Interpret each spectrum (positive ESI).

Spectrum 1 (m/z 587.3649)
strong (>30%): 119.118 [C5H15N2O+] 189.160 [C9H21N2O2+] 229.118 [C10H17N2O4+] 243.207 [C13H27N2O2+] 299.160 [C14H23N2O5+] 499.313 [C24H43N4O7+ (loss of C4H8O2)] 569.354 [C28H49N4O8+ (loss of H2O)]
medium (5-30%): 102.091 [C5H12NO+] 125.096 [C8H13O+] 211.108 [C10H15N2O3+] 285.254 [C16H33N2O2+] 322.176 [C16H24N3O4+] 340.187 [C16H26N3O5+] 353.208 [C18H29N2O5+] 417.271 [C19H37N4O6+] 445.265 [C20H37N4O7+] 457.266 [C21H37N4O7+] 541.360 [C27H49N4O7+ (loss of CH2O2)]
Call: Ion C28H51N4O9+, likely [M+H]+ of C28H50N4O9; structure open. Class: Fatty Acyls. Confidence 0.99. RT 5.2 min.
Structure candidates for C28H50N4O9 [M+H]+, most likely first: CCCCCC=CC(=O)N(O)CCCCCNC(=O)CC(O)(CC(=O)NCCCCCN(O)C(=O)CCC)C(=O)O (in silico), p=0.10 | not listed, p=0.90

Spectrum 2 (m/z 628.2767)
strong (>30%): 472.271 556.292 582.271 [C31H38F2N5O2S+ (loss of CH2O2)] 610.266 [C32H38F2N5O3S+ (loss of H2O)] 628.277 [C32H40F2N5O4S+ (precursor)]
medium (5-30%): 326.093 368.140 386.151 398.077 [C20H14F2N3O2S+] 440.125 [C23H20F2N3O2S+] 473.274 514.281 548.265 566.277 [C31H38F2N5OS+ (loss of CH2O3)] 583.275 592.256 [C32H36F2N5O2S+ (loss of 2 H2O)] 611.270
weak (<5%): 394.119
Call: C32H40F2N5O4S+ fits the precursor and fragments; [M+H]+ of C32H39F2N5O4S. Structure not assigned. RT 5.3 min.

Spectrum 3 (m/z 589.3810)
strong (>30%): 189.160 [C9H21N2O2+] 229.118 [C10H17N2O4+] 245.223 [C13H29N2O2+] 445.266 [C20H37N4O7+] 501.328 [C24H45N4O7+ (loss of C4H8O2)] 571.371 [C28H51N4O8+ (loss of H2O)]
medium (5-30%): 102.091 [C5H12NO+] 119.118 [C5H15N2O+] 211.108 [C10H15N2O3+] 275.123 [C11H19N2O6+] 299.160 [C14H23N2O5+] 340.187 [C16H26N3O5+] 355.224 [C18H31N2O5+] 417.271 [C19H37N4O6+] 446.268 463.276 [C20H39N4O8+] 543.376 [C27H51N4O7+ (loss of CH2O2)] 572.373
Call: Ion C28H53N4O9+, likely [M+H]+ of C28H52N4O9; structure open. Class: Fatty Acyls. Confidence 1.00. RT 5.3 min.
Structure candidates for C28H52N4O9 [M+H]+, most likely first: CCCCCCCC(=O)N(O)CCCCCNC(=O)CC(O)(CC(=O)NCCCCCN(O)C(=O)CCC)C(=O)O (in silico), p=0.10 | not listed, p=0.90

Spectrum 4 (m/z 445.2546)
strong (>30%): 257.113 [C11H17N2O5+] 271.238 [C15H31N2O2+] 275.124 [C11H19N2O6+]
medium (5-30%): 102.091 [C5H12NO+] 107.086 [C8H11+] 119.118 [C5H15N2O+] 135.117 [C10H15+] 176.071 [C10H10NO2+] 194.081 [C10H12NO3+] 203.139 [C9H19N2O3+] 211.108 [C10H15N2O3+] 221.092 [C11H13N2O3+] 229.118 [C10H17N2O4+] 239.103 [C11H15N2O4+] 247.129 [C10H19N2O5+] 293.135 [C11H21N2O7+] 427.245 [C21H35N2O7+ (loss of H2O)] 445.254 [C21H37N2O8+ (precursor)]
Call: Ion C21H37N2O8+, likely [M+H]+ of C21H36N2O8; structure open. Confidence 0.95. RT 5.5 min.

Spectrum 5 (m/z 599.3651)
strong (>30%): 187.144 [C9H19N2O2+] 257.222 [C14H29N2O2+] 297.145 [C14H21N2O5+] 367.223 [C19H31N2O5+] 581.355 [C29H49N4O8+ (loss of H2O)]
medium (5-30%): 102.091 [C5H12NO+] 119.118 [C5H15N2O+] 211.108 [C10H15N2O3+] 229.118 [C10H17N2O4+] 322.176 [C16H24N3O4+] 340.187 [C16H26N3O5+] 415.255 [C19H35N4O6+] 425.240 [C20H33N4O6+] 443.250 [C20H35N4O7+] 485.333 [C24H45N4O6+] 513.328 [C25H45N4O7+ (loss of C4H6O2)] 553.360 [C28H49N4O7+ (loss of CH2O2)] 582.358
Call: Ion C29H51N4O9+, likely [M+H]+ of C29H50N4O9; structure open. Class: Fatty Acyls. Confidence 0.95. RT 5.5 min.

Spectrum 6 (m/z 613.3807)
strong (>30%): 229.191 [C12H25N2O2+] 339.191 [C17H27N2O5+] 595.370 [C30H51N4O8+ (loss of H2O)]
medium (5-30%): 102.091 [C5H12NO+] 111.080 [C7H11O+] 119.118 [C5H15N2O+] 211.108 [C10H15N2O3+] 215.175 [C11H23N2O2+] 229.119 [C10H17N2O4+] 230.195 322.177 [C16H24N3O4+] 339.265 [C19H35N2O3+] 340.186 [C16H26N3O5+] 457.302 [C22H41N4O6+] 467.287 [C23H39N4O6+] 485.297 [C23H41N4O7+] 567.376 [C29H51N4O7+ (loss of CH2O2)] 596.374
Call: Ion C30H53N4O9+, likely [M+H]+ of C30H52N4O9; structure open. Class: Fatty Acyls. Confidence 0.99. RT 5.7 min.

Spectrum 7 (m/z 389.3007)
strong (>30%): 131.082 [C5H11N2O2+]
medium (5-30%): 114.055 [C5H8NO2+] 353.280 [C20H37N2O3+ (loss of 2 H2O)] 371.291 [C20H39N2O4+ (loss of H2O)]
weak (<5%): 132.085 173.092 335.269 354.283 372.294
Call: Ion C20H41N2O5+, likely [M+H]+ of C20H40N2O5; structure open. Class: Carboxylic acids and derivatives. Confidence 0.99. RT 5.7 min.

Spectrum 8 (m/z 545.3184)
strong (>30%): 119.118 [C5H15N2O+] 229.119 [C10H17N2O4+] 243.098 [C10H15N2O5+] 257.223 [C14H29N2O2+] 361.208 [C15H29N4O6+] 367.223 [C19H31N2O5+] 371.193 [C16H27N4O6+] 389.203 [C16H29N4O7+] 527.308 [C25H43N4O8+ (loss of H2O)]
medium (5-30%): 102.091 [C5H12NO+] 111.117 [C8H15+] 176.071 [C10H10NO2+] 211.108 [C10H15N2O3+] 257.114 [C11H17N2O5+] 308.161 [C15H22N3O4+] 341.244 [C18H33N2O4+] 353.182 499.312 [C24H43N4O7+ (loss of CH2O2)]
Call: Ion C25H45N4O9+, likely [M+H]+ of C25H44N4O9; structure open. Class: Fatty Acyls. Confidence 0.99. RT 5.8 min.

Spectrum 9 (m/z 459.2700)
strong (>30%): 257.113 [C11H17N2O5+] 275.124 [C11H19N2O6+] 285.254 [C16H33N2O2+]
medium (5-30%): 102.091 [C5H12NO+] 119.118 [C5H15N2O+] 149.133 [C11H17+] 176.071 [C10H10NO2+] 194.081 [C10H12NO3+] 203.139 [C9H19N2O3+] 211.108 [C10H15N2O3+] 221.092 [C11H13N2O3+] 229.118 [C10H17N2O4+] 239.103 [C11H15N2O4+] 247.129 [C10H19N2O5+] 286.257 293.134 [C11H21N2O7+] 441.260 [C22H37N2O7+ (loss of H2O)] 459.269 [C22H39N2O8+ (precursor)]
Call: Ion C22H39N2O8+, likely [M+H]+ of C22H38N2O8; structure open. Confidence 0.95. RT 5.9 min.

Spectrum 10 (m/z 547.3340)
strong (>30%): 119.118 [C5H15N2O+] 259.238 [C14H31N2O2+] 275.124 [C11H19N2O6+] 389.203 [C16H29N4O7+]
medium (5-30%): 102.091 [C5H12NO+] 203.139 [C9H19N2O3+] 211.108 [C10H15N2O3+] 229.119 [C10H17N2O4+] 243.098 [C10H15N2O5+] 257.113 [C11H17N2O5+] 260.242 308.161 361.208 [C15H29N4O6+] 369.239 [C19H33N2O5+] 371.193 [C16H27N4O6+] 390.206 407.214 [C16H31N4O8+] 529.323 [C25H45N4O8+ (loss of H2O)]
Call: Ion C25H47N4O9+, likely [M+H]+ of C25H46N4O9; structure open. Class: Fatty Acyls. Confidence 1.00. RT 5.9 min.

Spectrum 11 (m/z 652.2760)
strong (>30%): 409.195 421.195 496.270 538.281 606.271 [C33H38F2N5O2S+ (loss of CH2O2)] 634.266 [C34H38F2N5O3S+ (loss of H2O)] 652.276 [C34H40F2N5O4S+ (precursor)]
medium (5-30%): 352.108 366.124 410.198 422.198 438.108 [C23H18F2N3O2S+] 497.273 580.291 590.276 [C33H38F2N5OS+ (loss of CH2O3)] 607.273 616.255 [C34H36F2N5O2S+ (loss of 2 H2O)] 635.269
Call: Best formula C34H39F2N5O4S as [M+H]+; not identified further. RT 6.1 min.

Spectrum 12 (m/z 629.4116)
strong (>30%): 119.118 [C5H15N2O+] 229.118 [C10H17N2O4+] 231.207 [C12H27N2O2+] 243.207 [C13H27N2O2+] 257.222 [C14H29N2O2+] 499.313 [C24H43N4O7+] 611.401 [C31H55N4O8+ (loss of H2O)]
medium (5-30%): 102.091 [C5H12NO+] 211.108 [C10H15N2O3+] 217.191 [C11H25N2O2+] 229.191 [C12H25N2O2+] 322.176 [C16H24N3O4+] 340.187 [C16H26N3O5+] 341.207 [C17H29N2O5+] 353.207 [C18H29N2O5+] 459.318 [C22H43N4O6+] 485.298 [C23H41N4O7+] 513.328 [C25H45N4O7+]
Call: Ion C31H57N4O9+, likely [M+H]+ of C31H56N4O9; structure open. Class: Fatty Acyls. Confidence 0.97. RT 6.1 min.

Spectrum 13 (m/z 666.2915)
strong (>30%): 364.108 510.286 620.287 [C34H40F2N5O2S+ (loss of CH2O2)] 648.282 [C35H40F2N5O3S+ (loss of H2O)] 666.292 [C35H42F2N5O4S+ (precursor)]
medium (5-30%): 365.111 368.140 436.093 [C23H16F2N3O2S+] 509.271 511.288 552.297 594.308 604.292 [C34H40F2N5OS+ (loss of CH2O3)] 605.290 621.289 622.302 [C34H42F2N5O2S+ (loss of CO2)] 630.272 [C35H38F2N5O2S+ (loss of 2 H2O)] 649.284
Call: C35H42F2N5O4S+ fits the precursor and fragments; [M+H]+ of C35H41F2N5O4S. Structure not assigned. RT 6.2 min.

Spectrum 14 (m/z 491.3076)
strong (>30%): 119.118 [C5H15N2O+] 217.191 [C11H25N2O2+] 275.124 [C11H19N2O6+] 473.297 [C22H41N4O7+ (loss of H2O)]
medium (5-30%): 102.091 [C5H12NO+] 123.080 [C8H11O+] 161.128 [C7H17N2O2+] 211.108 [C10H15N2O3+] 229.118 [C10H17N2O4+] 327.191 [C16H27N2O5+] 347.229 [C15H31N4O5+] 373.197 [C17H29N2O7+] 375.224 [C16H31N4O6+] 393.235 [C16H33N4O7+ (loss of C6H10O)] 445.303 [C21H41N4O6+ (loss of CH2O2)] 474.301 491.308 [C22H43N4O8+ (precursor)]
weak (<5%): 455.286 [C22H39N4O6+ (loss of 2 H2O)]
Call: Ion C22H43N4O8+, likely [M+H]+ of C22H42N4O8; structure open. Class: Fatty Acyls. Confidence 1.00. RT 6.3 min.

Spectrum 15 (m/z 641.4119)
strong (>30%): 229.191 [C12H25N2O2+] 257.222 [C14H29N2O2+] 339.191 [C17H27N2O5+] 367.223 [C19H31N2O5+] 623.402 [C32H55N4O8+ (loss of H2O)]
medium (5-30%): 102.091 [C5H12NO+] 109.065 [C7H9O+] 111.080 [C7H11O+] 119.118 [C5H15N2O+] 211.108 [C10H15N2O3+] 229.118 [C10H17N2O4+] 259.238 [C14H31N2O2+] 322.176 [C16H24N3O4+] 340.187 [C16H26N3O5+] 457.302 [C22H41N4O6+] 485.297 [C23H41N4O7+] 485.334 [C24H45N4O6+] 513.328 [C25H45N4O7+]
Call: Ion C32H57N4O9+, likely [M+H]+ of C32H56N4O9; structure open. Class: Fatty Acyls. Confidence 0.98. RT 6.4 min.

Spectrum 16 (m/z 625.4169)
strong (>30%): 213.196 [C12H25N2O+] 241.228 [C14H29N2O+] 257.223 [C14H29N2O2+] 323.197 [C17H27N2O4+] 351.228 [C19H31N2O4+] 451.292 [C23H39N4O5+] 479.323 [C25H43N4O5+] 607.407 [C32H55N4O7+ (loss of H2O)]
medium (5-30%): 111.081 [C7H11O+] 229.191 [C12H25N2O2+] 306.181 [C16H24N3O3+] 324.192 [C16H26N3O4+] 333.181 [C18H25N2O4+] 361.212 [C20H29N2O4+] 441.308 [C22H41N4O5+] 469.302 [C23H41N4O6+] 497.333 [C25H45N4O6+] 608.412
Call: Ion C32H57N4O8+, likely [M+H]+ of C32H56N4O8; structure open. Confidence 0.85. RT 6.4 min.

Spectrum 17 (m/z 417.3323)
strong (>30%): 131.082 [C5H11N2O2+]
medium (5-30%): 114.055 [C5H8NO2+] 381.311 [C22H41N2O3+ (loss of 2 H2O)] 399.322 [C22H43N2O4+ (loss of H2O)]
weak (<5%): 132.085 144.066 [C6H10NO3+] 173.092 [C7H13N2O3+] 363.301 382.316 400.326
Call: Ion C22H45N2O5+, likely [M+H]+ of C22H44N2O5; structure open. Class: Carboxylic acids and derivatives. Confidence 0.98. RT 6.4 min.

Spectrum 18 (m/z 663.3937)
strong (>30%): 407.179 [C18H28N2NaO7+] 435.210 [C20H32N2NaO7+]
medium (5-30%): 251.173 [C12H24N2NaO2+] 279.204 [C14H28N2NaO2+] 321.215 [C16H30N2NaO3+] 335.194 [C16H28N2NaO4+] 363.226 [C18H32N2NaO4+] 408.183 417.200 [C20H30N2NaO6+] 436.214 663.394 [C32H56N4NaO9+ (precursor)]
weak (<5%): 293.183 361.174 365.169 [C16H26N2NaO6+] 389.169 393.201 645.371
Call: Ion C32H56N4NaO9+, likely [M+Na]+ of C32H56N4O9; structure open. Class: Fatty Acyls. This ion alone may not settle the call. Confidence 0.92. RT 6.5 min.

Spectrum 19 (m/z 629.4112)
strong (>30%): 119.118 [C5H15N2O+] 217.191 [C11H25N2O2+] 229.118 [C10H17N2O4+] 231.207 [C12H27N2O2+] 243.207 [C13H27N2O2+] 257.222 [C14H29N2O2+] 499.313 [C24H43N4O7+] 513.328 [C25H45N4O7+] 611.400 [C31H55N4O8+ (loss of H2O)]
medium (5-30%): 102.091 [C5H12NO+] 211.108 [C10H15N2O3+] 215.212 [C12H27N2O+] 229.191 [C12H25N2O2+] 341.207 [C17H29N2O5+] 353.208 [C18H29N2O5+] 445.302 [C21H41N4O6+] 485.297 [C23H41N4O7+] 610.427
Call: Ion C31H57N4O9+, likely [M+H]+ of C31H56N4O9; structure open. Class: Fatty Acyls. Confidence 0.97. RT 6.5 min.

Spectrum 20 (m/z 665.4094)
strong (>30%): 409.195 [C18H30N2NaO7+] 435.211 [C20H32N2NaO7+]
medium (5-30%): 253.189 [C12H26N2NaO2+] 279.204 [C14H28N2NaO2+] 321.215 [C16H30N2NaO3+] 337.210 [C16H30N2NaO4+] 363.225 [C18H32N2NaO4+] 393.200 [C18H30N2NaO6+] 410.198 436.214 665.410 [C32H58N4NaO9+ (precursor)]
weak (<5%): 295.200 363.191 367.184 [C16H28N2NaO6+] 391.185 [C18H28N2NaO6+] 417.200 [C20H30N2NaO6+] 510.285 648.281
Call: Ion C32H58N4NaO9+, likely [M+Na]+ of C32H58N4O9; structure open. Class: Fatty Acyls. This ion alone may not settle the call. Confidence 0.90. RT 6.5 min.

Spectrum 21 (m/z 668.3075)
strong (>30%): 512.302 554.313 622.303 [C35H43F2N3O3P+ (loss of CH2O2)] 650.297 [C36H43F2N3O4P+ (loss of H2O)] 668.308 [C36H45F2N3O5P+ (precursor)]
medium (5-30%): 366.124 368.140 384.134 394.119 438.109 511.289 513.305 596.323 606.307 623.306 632.287 [C36H41F2N3O3P+ (loss of 2 H2O)] 649.285 651.301
Call: C36H45F2N3O5P+ fits the precursor and fragments; [M+H]+ of C36H44F2N3O5P. Structure not assigned. RT 6.5 min.

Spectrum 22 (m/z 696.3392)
strong (>30%): 540.333 650.334 [C39H45FN5OS+ (loss of CH2O2)] 678.329 [C40H45FN5O2S+ (loss of H2O)] 696.340 [C40H47FN5O3S+ (precursor)]
medium (5-30%): 351.137 [C25H19O2+] 368.139 379.168 [C27H23O2+] 386.150 [C23H20N3O3+] 394.156 412.166 [C25H22N3O3+] 541.338 582.344 [C35H44N5O3+] 583.345 624.355 [C38H47FN5S+ (loss of C2O3)] 634.339 [C39H45FN5S+ (loss of CH2O3)] 651.338 660.319 [C40H43FN5OS+ (loss of 2 H2O)] 679.333
Call: Ion C40H47FN5O3S+; neutral C40H46FN5O3S, RDBE 20; structure open. RT 6.6 min.

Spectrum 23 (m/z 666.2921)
strong (>30%): 510.286 552.297 620.287 [C34H40F2N5O2S+ (loss of CH2O2)] 648.282 [C35H40F2N5O3S+ (loss of H2O)] 666.292 [C35H42F2N5O4S+ (precursor)]
medium (5-30%): 352.108 366.124 380.140 409.195 421.194 423.210 435.210 511.289 594.307 604.292 [C34H40F2N5OS+ (loss of CH2O3)] 621.290 630.271 [C35H38F2N5O2S+ (loss of 2 H2O)] 649.285
Call: Formula only (level 4): C35H41F2N5O4S, [M+H]+. RT 6.6 min.

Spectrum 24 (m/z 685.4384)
strong (>30%): 255.207 [C14H27N2O2+] 257.222 [C14H29N2O2+] 365.207 [C19H29N2O5+] 375.191 [C20H27N2O5+] 511.313 [C25H43N4O7+] 513.328 [C25H45N4O7+] 649.417 [C34H57N4O8+ (loss of 2 H2O)]
medium (5-30%): 102.091 [C5H12NO+] 119.118 [C5H15N2O+] 203.081 [C11H11N2O2+] 238.180 [C14H24NO2+] 256.210 475.292 493.302 512.316 531.339 [C25H47N4O8+] 631.405 [C34H55N4O7+ (loss of 3 H2O)] 650.421
Call: Ion C34H61N4O10+, likely [M+H]+ of C34H60N4O10; structure open. Confidence 0.98. RT 6.7 min.

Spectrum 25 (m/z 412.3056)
strong (>30%): 126.055 [C6H8NO2+] 144.066 [C6H10NO3+] 364.285 [C22H38NO3+ (loss of CH4O2)]
medium (5-30%): 412.306 [C23H42NO5+ (precursor)]
weak (<5%): 109.028 121.101 123.042 123.080 127.039 145.069 209.079 268.264 346.275 [C22H36NO2+ (loss of CH6O3)] 365.288 394.296
Call: The ion is C23H42NO5+. Class: Organooxygen compounds. Confidence 0.99. RT 6.7 min.

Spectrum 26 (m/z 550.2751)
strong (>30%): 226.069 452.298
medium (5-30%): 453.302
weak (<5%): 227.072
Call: Not annotated. RT 6.8 min.

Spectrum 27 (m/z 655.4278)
strong (>30%): 243.207 [C13H27N2O2+] 257.223 [C14H29N2O2+] 353.207 [C18H29N2O5+] 367.223 [C19H31N2O5+] 637.418 [C33H57N4O8+ (loss of H2O)]
medium (5-30%): 102.091 [C5H12NO+] 119.118 [C5H15N2O+] 211.108 [C10H15N2O3+] 229.118 [C10H17N2O4+] 258.226 322.177 [C16H24N3O4+] 340.187 [C16H26N3O5+] 381.312 [C22H41N2O3+] 471.318 [C23H43N4O6+] 485.333 [C24H45N4O6+] 495.318 [C25H43N4O6+] 499.315 513.329 [C25H45N4O7+]
Call: Ion C33H59N4O9+, likely [M+H]+ of C33H58N4O9; structure open. Class: Fatty Acyls. Confidence 0.98. RT 6.8 min.

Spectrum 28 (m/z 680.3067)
strong (>30%): 524.301 634.302 [C36H43F2N3O3P+ (loss of CH2O2)] 662.297 [C37H43F2N3O4P+ (loss of H2O)] 680.306 [C37H45F2N3O5P+ (precursor)]
medium (5-30%): 352.109 366.124 380.139 394.155 523.289 525.304 566.312 608.322 618.307 619.310 635.305 644.286 [C37H41F2N3O3P+ (loss of 2 H2O)] 661.284 663.299
Call: C37H45F2N3O5P+ fits the precursor and fragments; [M+H]+ of C37H44F2N3O5P. Structure not assigned. RT 6.8 min.

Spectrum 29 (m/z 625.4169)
strong (>30%): 513.328 [C25H45N4O7+] 625.418 [C32H57N4O8+ (precursor)]
medium (5-30%): 299.258 [C18H35O3+] 304.166 [C16H22N3O3+] 322.177 [C16H24N3O4+] 340.187 [C16H26N3O5+] 357.214 [C16H29N4O5+] 469.303 [C23H41N4O6+] 487.314 [C23H43N4O7+] 495.318 [C25H43N4O6+] 514.332
weak (<5%): 111.117 123.081 203.082 [C11H11N2O2+] 209.165 221.092 339.203 375.224
Call: Ion formula probably C32H57N4O8+. Confidence 0.72. RT 6.9 min.

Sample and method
Organism: Pedobacter sp. CF074
Instrument: Q Exactive
Run details: medium: R2A; strain: Pedobacter sp. CF074; extract: methanol-water (1:1); method: C18 reverse phase, positive mode, Q Exactive; material: culture supernatant
Study: Populus trees 153 microbial isolates
